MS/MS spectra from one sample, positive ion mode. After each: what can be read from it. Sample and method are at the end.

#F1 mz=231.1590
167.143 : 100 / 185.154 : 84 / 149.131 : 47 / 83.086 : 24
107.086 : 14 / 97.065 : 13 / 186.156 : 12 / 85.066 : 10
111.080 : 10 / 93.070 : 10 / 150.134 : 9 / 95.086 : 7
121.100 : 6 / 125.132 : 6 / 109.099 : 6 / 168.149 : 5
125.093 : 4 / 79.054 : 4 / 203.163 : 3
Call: Ion C12H23O4+, likely [M+H]+ of C12H22O4; structure open. RT 189 s.
Peak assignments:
- 167.143: C11H19O+
- 149.131: C11H17+
- 125.132: C9H17+
- 121.100: C9H13+
- 111.080: C7H11O+
- 97.065: C6H9O+
- 93.070: C7H9+
- 83.086: C6H11+
- 79.054: C6H7+

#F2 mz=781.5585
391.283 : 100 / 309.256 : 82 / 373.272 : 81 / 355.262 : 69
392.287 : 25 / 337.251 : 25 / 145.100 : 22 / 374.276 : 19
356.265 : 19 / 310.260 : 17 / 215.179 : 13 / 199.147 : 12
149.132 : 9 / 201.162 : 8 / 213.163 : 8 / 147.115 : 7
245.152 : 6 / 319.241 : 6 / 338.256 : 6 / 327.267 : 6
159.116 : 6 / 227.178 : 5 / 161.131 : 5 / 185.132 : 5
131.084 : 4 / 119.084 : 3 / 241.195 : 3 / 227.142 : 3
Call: Ion formula C48H77O8+; adduct and structure open. RT 232 s.
Peak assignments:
- 391.283: C24H39O4+
- 373.272: C24H37O3+
- 355.262: C24H35O2+
- 337.251: C24H33O+
- 327.267: C23H35O+
- 319.241: C24H31+
- 309.256: C23H33+
- 245.152: C16H21O2+
- 227.178: C17H23+
- 215.179: C16H23+
- 213.163: C16H21+
- 201.162: C15H21+
- 199.147: C15H19+
- 185.132: C14H17+
- 161.131: C12H17+
- 159.116: C12H15+
- 149.132: C11H17+
- 145.100: C11H13+
- 131.084: C10H11+

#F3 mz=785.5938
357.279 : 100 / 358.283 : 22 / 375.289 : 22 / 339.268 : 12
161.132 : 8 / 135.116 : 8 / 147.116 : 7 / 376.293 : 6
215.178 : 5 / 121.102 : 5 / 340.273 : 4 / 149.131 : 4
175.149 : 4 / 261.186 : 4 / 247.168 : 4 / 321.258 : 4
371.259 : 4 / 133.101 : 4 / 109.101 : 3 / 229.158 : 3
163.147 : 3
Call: Ion formula C48H81O8+; adduct and structure open. RT 231 s.
Peak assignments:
- 375.289: C24H39O3+
- 357.279: C24H37O2+
- 339.268: C24H35O+
- 215.178: C16H23+
- 175.149: C13H19+
- 161.132: C12H17+
- 149.131: C11H17+
- 147.116: C11H15+
- 135.116: C10H15+
- 121.102: C9H13+
Chance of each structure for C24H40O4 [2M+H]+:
- ChenoDeoxyCholic acid, CC(CCC(=O)O)C1CCC2C3C(O)CC4CC(O)CCC4(C)C3CCC12C, p=0.30
- Hyodeoxycholic acid, CC(CCC(=O)O)C1CCC2C3CC(O)C4CC(O)CCC4(C)C3CCC12C, p=0.06
- none of these, p=0.64

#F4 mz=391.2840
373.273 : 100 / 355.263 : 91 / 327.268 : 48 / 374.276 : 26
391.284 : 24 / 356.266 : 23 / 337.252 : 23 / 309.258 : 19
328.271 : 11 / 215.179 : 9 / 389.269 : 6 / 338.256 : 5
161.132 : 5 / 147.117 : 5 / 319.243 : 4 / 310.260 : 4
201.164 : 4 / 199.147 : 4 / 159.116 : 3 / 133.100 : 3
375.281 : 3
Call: Tentative: 12-Ketolithocholic acid (C24H38O4, [M+H]+), CC(CCC(=O)O)C1CCC2C3CCC4CC(O)CCC4(C)C3CC(=O)C12C, or a close isomer. The isomer 3a,7k-chenodeoxy-cholic-acid (CC(CCC(=O)O)C1CCC2C3C(=O)CC4CC(O)CCC4(C)C3CCC12C) fits about as well. RT 223 s.
Peak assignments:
- 391.284: C24H39O4+ precursor
- 373.273: C24H37O3+
- 355.263: C24H35O2+
- 337.252: C24H33O+
- 327.268: C23H35O+
- 319.243: C24H31+
- 309.258: C23H33+
- 215.179: C16H23+
- 201.164: C15H21+
- 199.147: C15H19+
- 161.132: C12H17+

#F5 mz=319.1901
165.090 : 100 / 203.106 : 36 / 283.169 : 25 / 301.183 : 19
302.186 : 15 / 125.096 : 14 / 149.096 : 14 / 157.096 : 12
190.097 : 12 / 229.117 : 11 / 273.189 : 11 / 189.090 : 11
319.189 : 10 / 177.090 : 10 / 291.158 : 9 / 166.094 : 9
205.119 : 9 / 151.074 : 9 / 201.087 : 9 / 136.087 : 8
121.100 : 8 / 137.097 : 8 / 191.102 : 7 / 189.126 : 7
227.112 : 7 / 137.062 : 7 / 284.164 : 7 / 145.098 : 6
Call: Ion formula C19H27O4+; adduct and structure open. RT 209 s.
Peak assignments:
- 319.189: C19H27O4+ precursor
- 302.186: C19H26O3+•
- 291.158: C17H23O4+
- 283.169: C19H23O2+
- 203.106: C13H15O2+
- 190.097: C12H14O2+•
- 189.126: C13H17O+
- 189.090: C12H13O2+
- 177.090: C11H13O2+
- 165.090: C10H13O2+
- 151.074: C9H11O2+
- 149.096: C10H13O+
- 125.096: C8H13O+

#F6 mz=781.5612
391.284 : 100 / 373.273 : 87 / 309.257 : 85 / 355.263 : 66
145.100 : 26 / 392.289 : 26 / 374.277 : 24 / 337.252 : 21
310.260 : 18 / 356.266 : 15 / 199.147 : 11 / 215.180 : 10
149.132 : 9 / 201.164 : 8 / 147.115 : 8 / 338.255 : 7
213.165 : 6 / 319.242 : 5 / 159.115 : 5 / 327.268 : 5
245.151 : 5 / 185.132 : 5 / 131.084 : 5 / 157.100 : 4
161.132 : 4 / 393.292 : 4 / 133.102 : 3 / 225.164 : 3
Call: Ion formula C48H77O8+; adduct and structure open. RT 234 s.
Peak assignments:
- 391.284: C24H39O4+
- 373.273: C24H37O3+
- 355.263: C24H35O2+
- 337.252: C24H33O+
- 327.268: C23H35O+
- 319.242: C24H31+
- 309.257: C23H33+
- 215.180: C16H23+
- 201.164: C15H21+
- 199.147: C15H19+
- 185.132: C14H17+
- 161.132: C12H17+
- 157.100: C12H13+
- 149.132: C11H17+
- 145.100: C11H13+
- 131.084: C10H11+

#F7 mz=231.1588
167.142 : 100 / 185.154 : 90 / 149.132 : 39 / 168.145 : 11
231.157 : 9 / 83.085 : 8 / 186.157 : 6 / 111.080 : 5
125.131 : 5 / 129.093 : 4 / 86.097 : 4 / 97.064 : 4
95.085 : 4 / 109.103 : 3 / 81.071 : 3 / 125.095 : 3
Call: Ion C12H23O4+, likely [M+H]+ of C12H22O4; structure open. RT 191 s.
Peak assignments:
- 231.157: C12H23O4+ precursor
- 185.154: C11H21O2+
- 167.142: C11H19O+
- 149.132: C11H17+
- 111.080: C7H11O+
- 97.064: C6H9O+
- 83.085: C6H11+
Chance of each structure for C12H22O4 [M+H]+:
- Dodecanedioic acid, O=C(O)CCCCCCCCCCC(=O)O, p=0.38
- none of these, p=0.62

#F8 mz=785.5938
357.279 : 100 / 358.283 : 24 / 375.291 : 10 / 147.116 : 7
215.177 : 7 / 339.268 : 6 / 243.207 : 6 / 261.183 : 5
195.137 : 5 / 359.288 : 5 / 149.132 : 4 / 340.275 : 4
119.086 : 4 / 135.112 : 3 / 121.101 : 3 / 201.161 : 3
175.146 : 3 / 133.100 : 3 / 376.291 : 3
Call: Ion formula C48H81O8+; adduct and structure open. RT 229 s.
Peak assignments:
- 357.279: C24H37O2+
- 339.268: C24H35O+
- 261.183: C17H25O2+
- 215.177: C16H23+
- 195.137: C12H19O2+
- 147.116: C11H15+
Chance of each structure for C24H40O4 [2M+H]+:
- ChenoDeoxyCholic acid, CC(CCC(=O)O)C1CCC2C3C(O)CC4CC(O)CCC4(C)C3CCC12C, p=0.30
- Hyodeoxycholic acid, CC(CCC(=O)O)C1CCC2C3CC(O)C4CC(O)CCC4(C)C3CCC12C, p=0.06
- none of these, p=0.64

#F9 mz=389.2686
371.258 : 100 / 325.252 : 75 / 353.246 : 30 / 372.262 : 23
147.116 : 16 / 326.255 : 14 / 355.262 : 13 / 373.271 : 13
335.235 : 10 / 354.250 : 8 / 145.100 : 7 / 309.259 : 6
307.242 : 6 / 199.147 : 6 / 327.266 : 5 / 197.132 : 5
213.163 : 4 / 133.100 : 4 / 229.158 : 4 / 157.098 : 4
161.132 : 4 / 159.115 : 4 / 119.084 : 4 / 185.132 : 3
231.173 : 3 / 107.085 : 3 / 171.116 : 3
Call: Ion formula C24H37O4+; adduct and structure open. RT 236 s.
Peak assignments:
- 371.258: C24H35O3+
- 353.246: C24H33O2+
- 335.235: C24H31O+
- 327.266: C23H35O+
- 325.252: C23H33O+
- 307.242: C23H31+
- 229.158: C16H21O+
- 213.163: C16H21+
- 199.147: C15H19+
- 197.132: C15H17+
- 161.132: C12H17+
- 147.116: C11H15+
- 145.100: C11H13+
- 133.100: C10H13+

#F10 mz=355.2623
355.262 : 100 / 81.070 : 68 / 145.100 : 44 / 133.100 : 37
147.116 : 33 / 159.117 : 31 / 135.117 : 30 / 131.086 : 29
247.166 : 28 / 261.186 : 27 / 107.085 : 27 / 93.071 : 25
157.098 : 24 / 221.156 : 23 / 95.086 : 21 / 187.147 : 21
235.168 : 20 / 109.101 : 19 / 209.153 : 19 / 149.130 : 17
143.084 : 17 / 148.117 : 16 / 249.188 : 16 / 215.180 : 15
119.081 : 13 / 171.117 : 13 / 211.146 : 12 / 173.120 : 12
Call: Ion formula C24H35O2+; adduct and structure open. Possibly formed in the source. RT 193 s.
Peak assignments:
- 355.262: C24H35O2+ precursor
- 235.168: C15H23O2+
- 211.146: C16H19+
- 209.153: C13H21O2+
- 187.147: C14H19+
- 171.117: C13H15+
- 159.117: C12H15+
- 147.116: C11H15+
- 145.100: C11H13+
- 143.084: C11H11+
- 135.117: C10H15+
- 131.086: C10H11+
- 109.101: C8H13+
- 107.085: C8H11+
- 81.070: C6H9+

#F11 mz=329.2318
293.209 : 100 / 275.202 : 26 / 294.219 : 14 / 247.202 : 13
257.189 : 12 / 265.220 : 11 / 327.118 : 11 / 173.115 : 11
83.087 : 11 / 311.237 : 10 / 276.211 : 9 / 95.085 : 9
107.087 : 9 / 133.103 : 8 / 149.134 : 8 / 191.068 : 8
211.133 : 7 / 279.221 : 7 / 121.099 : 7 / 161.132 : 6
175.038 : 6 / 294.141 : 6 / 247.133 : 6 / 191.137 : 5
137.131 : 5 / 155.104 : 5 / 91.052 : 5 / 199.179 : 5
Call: Ion formula C18H33O5+; adduct and structure open. RT 221 s.
Peak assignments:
- 294.219: C18H30O3+•
- 293.209: C18H29O3+
- 257.189: C18H25O+
- 211.133: C12H19O3+
- 173.115: C9H17O3+
- 161.132: C12H17+
- 95.085: C7H11+

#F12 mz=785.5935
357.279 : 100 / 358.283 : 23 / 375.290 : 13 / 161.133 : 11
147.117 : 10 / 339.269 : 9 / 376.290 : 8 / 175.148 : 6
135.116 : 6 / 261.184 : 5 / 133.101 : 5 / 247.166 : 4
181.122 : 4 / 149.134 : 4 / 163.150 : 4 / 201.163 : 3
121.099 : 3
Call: Ion formula C48H81O8+; adduct and structure open. RT 230 s.
Peak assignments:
- 375.290: C24H39O3+
- 357.279: C24H37O2+
- 261.184: C17H25O2+
- 175.148: C13H19+
- 161.133: C12H17+
- 135.116: C10H15+
- 133.101: C10H13+
Chance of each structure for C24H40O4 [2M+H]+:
- Deoxycholic acid, CC(CCC(=O)O)C1CCC2C3CCC4CC(O)CCC4(C)C3CC(O)C12C, p=0.30
- ChenoDeoxyCholic acid, CC(CCC(=O)O)C1CCC2C3C(O)CC4CC(O)CCC4(C)C3CCC12C, p=0.13
- Hyodeoxycholic acid, CC(CCC(=O)O)C1CCC2C3CC(O)C4CC(O)CCC4(C)C3CCC12C, p=0.05
- CC(CCC(=O)O)C1CCC2C3CCC4CC(O)CCC4(C)C3C(O)CC12C, p=0.04
- 1beta,3alpha-Dihydroxy-5beta-cholan-24-oic Acid, CC(CCC(=O)O)C1CCC2C3CCC4CC(O)CC(O)C4(C)C3CCC12C, p=0.03
- none of these, p=0.45

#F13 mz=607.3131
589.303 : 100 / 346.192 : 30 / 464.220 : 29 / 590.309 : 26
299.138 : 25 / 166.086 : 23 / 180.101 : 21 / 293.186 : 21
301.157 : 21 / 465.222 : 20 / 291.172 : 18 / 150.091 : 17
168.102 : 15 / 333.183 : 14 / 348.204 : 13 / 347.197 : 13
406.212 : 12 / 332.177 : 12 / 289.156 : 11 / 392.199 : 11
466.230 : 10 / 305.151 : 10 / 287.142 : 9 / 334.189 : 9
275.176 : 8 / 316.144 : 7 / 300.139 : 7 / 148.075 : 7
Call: Ion C33H43N4O7+, likely [M+H]+ of C33H42N4O7; structure open. Class: Tetrapyrroles and derivatives. RT 188 s.
Peak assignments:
- 590.309: C33H42N4O6+•
- 589.303: C33H41N4O6+
- 466.230: C26H32N3O5+
- 465.222: C26H31N3O5+•
- 464.220: C31H30NO3+
- 406.212: C24H28N3O3+
- 348.204: C22H26N3O+
- 334.189: C21H24N3O+
- 333.183: C23H25O2+
- 332.177: C23H24O2+•
- 316.144: C20H18N3O+
- 301.157: C22H21O+
- 299.138: C17H19N2O3+
- 293.186: C16H25N2O3+
- 291.172: C21H23O+
- 289.156: C21H21O+
- 287.142: C21H19O+
- 275.176: C16H23N2O2+
- 180.101: C10H14NO2+
- 168.102: C9H14NO2+
- 166.086: C9H12NO2+
- 150.091: C9H12NO+
- 148.075: C9H10NO+

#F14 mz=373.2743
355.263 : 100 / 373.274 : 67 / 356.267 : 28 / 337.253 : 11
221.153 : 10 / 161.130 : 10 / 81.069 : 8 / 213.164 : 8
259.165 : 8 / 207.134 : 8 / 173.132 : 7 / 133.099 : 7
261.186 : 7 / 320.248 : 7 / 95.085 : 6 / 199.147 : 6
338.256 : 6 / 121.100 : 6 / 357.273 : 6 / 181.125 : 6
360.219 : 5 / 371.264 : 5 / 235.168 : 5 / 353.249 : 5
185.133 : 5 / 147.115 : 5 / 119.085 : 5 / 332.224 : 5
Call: Ion formula C24H37O3+; adduct and structure open. RT 207 s.
Peak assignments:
- 373.274: C24H37O3+ precursor
- 355.263: C24H35O2+
- 337.253: C24H33O+
- 235.168: C15H23O2+
- 221.153: C14H21O2+
- 213.164: C16H21+
- 199.147: C15H19+
- 185.133: C14H17+
- 173.132: C13H17+
- 121.100: C9H13+
- 119.085: C9H11+
- 95.085: C7H11+
- 81.069: C6H9+

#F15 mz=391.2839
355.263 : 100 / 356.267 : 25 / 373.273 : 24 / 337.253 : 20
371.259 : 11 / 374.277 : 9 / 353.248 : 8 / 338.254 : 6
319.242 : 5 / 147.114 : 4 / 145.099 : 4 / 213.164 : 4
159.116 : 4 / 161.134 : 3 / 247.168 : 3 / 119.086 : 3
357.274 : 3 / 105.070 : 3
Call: Level 3: C24H40O5 | [M+H-H2O]+ | cholic acid or isomer | CC(CCC(=O)O)C1CCC2C3C(O)CC4CC(O)CCC4(C)C3CC(O)C12C. RT 204 s.
Peak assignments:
- 373.273: C24H37O3+
- 355.263: C24H35O2+
- 337.253: C24H33O+
- 319.242: C24H31+
- 247.168: C16H23O2+
- 213.164: C16H21+
- 159.116: C12H15+
- 119.086: C9H11+
- 105.070: C8H9+

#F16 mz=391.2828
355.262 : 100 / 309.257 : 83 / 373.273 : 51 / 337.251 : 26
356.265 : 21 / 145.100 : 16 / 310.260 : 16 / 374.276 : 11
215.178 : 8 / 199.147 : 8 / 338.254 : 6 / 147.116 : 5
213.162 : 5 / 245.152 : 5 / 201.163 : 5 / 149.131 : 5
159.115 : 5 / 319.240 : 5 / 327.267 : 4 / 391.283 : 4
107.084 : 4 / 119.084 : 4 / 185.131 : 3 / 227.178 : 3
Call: 12-Ketolithocholic acid, C24H38O4, [M+H]+, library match (level 2). SMILES CC(CCC(=O)O)C1CCC2C3CCC4CC(O)CCC4(C)C3CC(=O)C12C. RT 232 s.
Peak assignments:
- 391.283: C24H39O4+ precursor
- 373.273: C24H37O3+
- 355.262: C24H35O2+
- 337.251: C24H33O+
- 327.267: C23H35O+
- 319.240: C24H31+
- 309.257: C23H33+
- 245.152: C16H21O2+
- 227.178: C17H23+
- 215.178: C16H23+
- 213.162: C16H21+
- 201.163: C15H21+
- 199.147: C15H19+
- 185.131: C14H17+
- 159.115: C12H15+
- 149.131: C11H17+
- 147.116: C11H15+
- 145.100: C11H13+
- 107.084: C8H11+

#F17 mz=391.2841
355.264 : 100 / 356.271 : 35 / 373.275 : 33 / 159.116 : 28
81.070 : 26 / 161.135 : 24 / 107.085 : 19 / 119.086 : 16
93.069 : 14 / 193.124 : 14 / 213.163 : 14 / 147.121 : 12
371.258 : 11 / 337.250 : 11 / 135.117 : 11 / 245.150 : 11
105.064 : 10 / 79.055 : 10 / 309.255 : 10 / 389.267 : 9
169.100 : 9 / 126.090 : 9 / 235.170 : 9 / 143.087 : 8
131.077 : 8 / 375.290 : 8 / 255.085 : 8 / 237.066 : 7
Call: Ion formula C24H39O4+; adduct and structure open. RT 187 s.
Peak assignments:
- 356.271: C24H36O2+•
- 355.264: C24H35O2+
- 337.250: C24H33O+
- 309.255: C23H33+
- 235.170: C15H23O2+
- 213.163: C16H21+
- 169.100: C13H13+
- 159.116: C12H15+
- 107.085: C8H11+
- 93.069: C7H9+
- 81.070: C6H9+
- 79.055: C6H7+
Chance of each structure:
- 3beta-Hydroxy-11-oxo-5beta-cholan-24-oic Acid, CC(CCC(=O)O)C1CCC2C3CCC4CC(O)CCC4(C)C3C(=O)CC12C as [M+H]+, p=0.06
- 7alpha-hydroxy-3-oxo-5beta-cholan-24-oate, CC(CCC(=O)O)C1CCC2C3C(O)CC4CC(=O)CCC4(C)C3CCC12C as [M+H]+, p=0.04
- 6a,12a-Dihydroxylithocholic acid, CC(CCC(=O)O)C1CCC2C3CC(O)C4CC(O)CCC4(C)C3CC(O)C12C as [M+H-H2O]+, p=0.04
- 3alpha,11beta,12beta-Trihydroxy-5beta-cholan-24-oic Acid, CC(CCC(=O)O)C1CCC2C3CCC4CC(O)CCC4(C)C3C(O)C(O)C12C as [M+H-H2O]+, p=0.04
- none of these, p=0.82

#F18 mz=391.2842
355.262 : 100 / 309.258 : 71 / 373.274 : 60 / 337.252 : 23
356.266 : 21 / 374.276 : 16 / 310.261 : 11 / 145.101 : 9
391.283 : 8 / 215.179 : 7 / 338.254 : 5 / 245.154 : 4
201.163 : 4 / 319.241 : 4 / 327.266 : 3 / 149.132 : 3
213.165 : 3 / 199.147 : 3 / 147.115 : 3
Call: Putatively 12-Ketolithocholic acid (C24H38O4, [M+H]+): CC(CCC(=O)O)C1CCC2C3CCC4CC(O)CCC4(C)C3CC(=O)C12C. RT 235 s.
Peak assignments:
- 391.283: C24H39O4+ precursor
- 373.274: C24H37O3+
- 355.262: C24H35O2+
- 337.252: C24H33O+
- 327.266: C23H35O+
- 319.241: C24H31+
- 309.258: C23H33+
- 245.154: C16H21O2+
- 215.179: C16H23+
- 201.163: C15H21+
- 199.147: C15H19+
- 149.132: C11H17+
- 145.101: C11H13+

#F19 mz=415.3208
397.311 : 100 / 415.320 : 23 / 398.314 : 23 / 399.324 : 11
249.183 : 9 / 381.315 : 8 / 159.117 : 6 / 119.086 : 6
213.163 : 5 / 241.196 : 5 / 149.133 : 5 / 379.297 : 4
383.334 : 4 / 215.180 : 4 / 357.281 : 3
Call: Ion formula C27H43O3+; adduct and structure open. RT 216 s.
Peak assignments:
- 415.320: C27H43O3+ precursor
- 397.311: C27H41O2+
- 379.297: C27H39O+
- 249.183: C16H25O2+
- 215.180: C16H23+
- 213.163: C16H21+
- 159.117: C12H15+
- 149.133: C11H17+
- 119.086: C9H11+

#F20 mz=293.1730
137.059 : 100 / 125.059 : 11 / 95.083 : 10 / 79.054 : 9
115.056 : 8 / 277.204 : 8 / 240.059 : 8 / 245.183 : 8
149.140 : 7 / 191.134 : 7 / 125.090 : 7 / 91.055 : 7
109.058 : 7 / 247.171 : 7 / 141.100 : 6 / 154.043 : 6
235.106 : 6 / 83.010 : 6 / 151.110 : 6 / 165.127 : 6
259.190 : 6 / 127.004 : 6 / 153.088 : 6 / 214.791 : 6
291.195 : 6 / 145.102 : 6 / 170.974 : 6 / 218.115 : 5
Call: Ion formula C17H25O4+; adduct and structure open. RT 202 s.
Peak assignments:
- 165.127: C11H17O+
- 137.059: C8H9O2+
- 125.059: C7H9O2+
- 79.054: C6H7+
Chance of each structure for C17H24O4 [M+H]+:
- Gingerdione, CCCCCC(=O)CC(=O)CCc1ccc(O)c(OC)c1, p=0.07
- 1-(4-hydroxy-3-methoxyphenyl)-7,7-dimethyloctane-3,5-dione, COc1cc(CCC(=O)CC(=O)CC(C)(C)C)ccc1O, p=0.03
- none of these, p=0.90

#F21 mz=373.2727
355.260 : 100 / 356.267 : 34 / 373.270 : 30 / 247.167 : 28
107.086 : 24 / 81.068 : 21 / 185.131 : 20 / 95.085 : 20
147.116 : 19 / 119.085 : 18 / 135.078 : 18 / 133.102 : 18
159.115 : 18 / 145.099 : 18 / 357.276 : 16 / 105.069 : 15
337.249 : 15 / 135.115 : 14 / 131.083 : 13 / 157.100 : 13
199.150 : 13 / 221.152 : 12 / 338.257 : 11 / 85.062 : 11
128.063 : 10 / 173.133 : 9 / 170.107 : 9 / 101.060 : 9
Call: Ion formula C24H37O3+; adduct and structure open. RT 192 s.
Peak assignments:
- 373.270: C24H37O3+ precursor
- 356.267: C24H36O2+•
- 355.260: C24H35O2+
- 338.257: C24H34O+•
- 337.249: C24H33O+
- 247.167: C16H23O2+
- 221.152: C14H21O2+
- 185.131: C14H17+
- 173.133: C13H17+
- 157.100: C12H13+
- 147.116: C11H15+
- 119.085: C9H11+
- 107.086: C8H11+
- 105.069: C8H9+
- 101.060: C5H9O2+
- 95.085: C7H11+

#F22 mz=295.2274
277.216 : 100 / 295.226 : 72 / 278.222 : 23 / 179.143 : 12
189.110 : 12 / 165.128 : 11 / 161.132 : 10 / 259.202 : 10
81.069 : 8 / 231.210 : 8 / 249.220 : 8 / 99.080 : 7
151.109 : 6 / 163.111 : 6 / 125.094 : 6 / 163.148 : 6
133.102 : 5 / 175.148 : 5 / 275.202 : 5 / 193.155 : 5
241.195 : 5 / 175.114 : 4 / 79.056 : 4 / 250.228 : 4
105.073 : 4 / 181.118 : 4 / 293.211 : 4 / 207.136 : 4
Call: Ion formula C18H31O3+; adduct and structure open. RT 189 s.
Peak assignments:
- 295.226: C18H31O3+ precursor
- 278.222: C18H30O2+•
- 277.216: C18H29O2+
- 249.220: C17H29O+
- 241.195: C18H25+
- 231.210: C17H27+
- 179.143: C12H19O+
- 175.148: C13H19+
- 163.148: C12H19+
- 163.111: C11H15O+
- 161.132: C12H17+
- 99.080: C6H11O+
- 81.069: C6H9+

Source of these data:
Organism or sample type: Homo sapiens
Mass spectrometer: maXis
Study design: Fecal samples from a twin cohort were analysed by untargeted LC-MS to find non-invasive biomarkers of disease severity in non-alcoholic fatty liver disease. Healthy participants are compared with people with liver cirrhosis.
Sample metadata: extract: methanol-water (1:1); clinical group: healthy; method: reverse phase C18, ESI positive, maXis II; material: feces
Dataset: twin study
Tags: fecal, NAFLD, twins
